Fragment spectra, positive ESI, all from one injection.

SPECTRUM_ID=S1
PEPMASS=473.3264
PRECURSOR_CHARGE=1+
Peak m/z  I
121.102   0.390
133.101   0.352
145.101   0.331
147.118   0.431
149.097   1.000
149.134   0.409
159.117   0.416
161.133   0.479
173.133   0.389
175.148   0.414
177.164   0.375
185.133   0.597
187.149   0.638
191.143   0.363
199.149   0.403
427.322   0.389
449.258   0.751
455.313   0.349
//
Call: Fragments: 187.149 C14H19+, 185.133 C14H17+, 149.097 C10H13O+. Likely formula C29H44O5 ([M+H]+, ion C29H45O5+). tR 6.1 min.

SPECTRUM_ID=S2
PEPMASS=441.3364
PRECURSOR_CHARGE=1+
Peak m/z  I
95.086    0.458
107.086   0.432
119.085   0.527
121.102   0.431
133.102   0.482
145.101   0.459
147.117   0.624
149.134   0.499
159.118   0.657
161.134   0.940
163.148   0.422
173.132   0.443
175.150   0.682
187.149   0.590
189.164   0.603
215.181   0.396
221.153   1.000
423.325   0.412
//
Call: Fragment formulas: 221.153 C14H21O2+, 159.118 C12H15+. Composition C29H45O3+; not identified further. tR 6.2 min.

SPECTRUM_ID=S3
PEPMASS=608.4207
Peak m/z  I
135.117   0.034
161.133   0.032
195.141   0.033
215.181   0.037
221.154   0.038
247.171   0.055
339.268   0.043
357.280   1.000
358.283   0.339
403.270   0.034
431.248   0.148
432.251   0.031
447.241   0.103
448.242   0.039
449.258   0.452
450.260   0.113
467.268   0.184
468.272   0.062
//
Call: No annotation. tR 6.6 min.

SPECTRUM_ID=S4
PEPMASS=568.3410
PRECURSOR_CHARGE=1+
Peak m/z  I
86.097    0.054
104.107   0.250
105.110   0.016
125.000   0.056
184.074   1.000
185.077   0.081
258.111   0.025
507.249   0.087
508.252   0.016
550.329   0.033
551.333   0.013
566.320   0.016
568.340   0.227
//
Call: Fragments: 184.074 C5H15NO4P+, 125.000 C2H6O4P+, 104.107 C5H14NO+, 86.097 C5H12N+. LPC 22:6, C30H50NO7P, [M+H]+; lysophosphatidylcholine by its class-specific fragments. tR 6.8 min.

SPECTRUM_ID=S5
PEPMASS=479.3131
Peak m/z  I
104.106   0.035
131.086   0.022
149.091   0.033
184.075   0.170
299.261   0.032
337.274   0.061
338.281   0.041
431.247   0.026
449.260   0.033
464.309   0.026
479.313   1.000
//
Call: No annotation. tR 6.9 min.

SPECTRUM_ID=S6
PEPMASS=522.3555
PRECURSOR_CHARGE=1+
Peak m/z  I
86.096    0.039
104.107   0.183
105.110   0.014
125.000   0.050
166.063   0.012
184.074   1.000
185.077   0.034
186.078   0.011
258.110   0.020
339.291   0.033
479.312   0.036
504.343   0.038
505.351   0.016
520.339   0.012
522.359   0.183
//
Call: Peaks explained: 184.074 C5H15NO4P+, 104.107 C5H14NO+. LPC 18:1, C26H52NO7P, [M+H]+; lysophosphatidylcholine by its class-specific fragments. Double-bond position and branching are not determined. tR 7.2 min.

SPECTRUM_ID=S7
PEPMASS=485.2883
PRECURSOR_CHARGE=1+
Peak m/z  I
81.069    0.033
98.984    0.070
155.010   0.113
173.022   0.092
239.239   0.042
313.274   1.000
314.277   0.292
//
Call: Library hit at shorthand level: LPG 16:0 | C22H45O9P | [M+H]+. Class: lysophosphatidylglycerol. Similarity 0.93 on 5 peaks. tR 7.4 min.

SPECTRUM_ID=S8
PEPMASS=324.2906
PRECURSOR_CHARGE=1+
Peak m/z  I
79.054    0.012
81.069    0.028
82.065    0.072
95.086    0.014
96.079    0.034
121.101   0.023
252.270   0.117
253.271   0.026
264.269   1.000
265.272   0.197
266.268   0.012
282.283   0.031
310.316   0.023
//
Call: Composition C20H38NO2+; not identified further. Likely class: Sphingolipids. tR 7.6 min.

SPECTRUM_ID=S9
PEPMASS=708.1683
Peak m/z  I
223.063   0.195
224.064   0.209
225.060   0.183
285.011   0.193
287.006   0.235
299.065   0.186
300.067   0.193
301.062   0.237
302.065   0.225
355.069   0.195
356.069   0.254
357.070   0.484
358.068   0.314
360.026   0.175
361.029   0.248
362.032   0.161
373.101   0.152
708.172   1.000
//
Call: No annotation. tR 9.9 min.

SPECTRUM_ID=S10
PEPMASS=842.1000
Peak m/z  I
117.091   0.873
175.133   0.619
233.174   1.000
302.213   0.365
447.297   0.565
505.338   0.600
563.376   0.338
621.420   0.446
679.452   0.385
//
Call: No annotation. tR 10.4 min.

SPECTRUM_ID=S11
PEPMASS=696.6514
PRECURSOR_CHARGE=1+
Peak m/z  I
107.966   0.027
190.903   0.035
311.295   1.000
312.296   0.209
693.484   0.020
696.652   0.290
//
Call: Composition C43H86NO5+; not identified further. tR 10.5 min.

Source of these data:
Source: Rattus norvegicus
MS platform: impact
Sample: material: cecal content; method: C18 reversed-phase UHPLC, positive mode, Bruker maXis Impact
Keywords: GNPS, Metabolomics
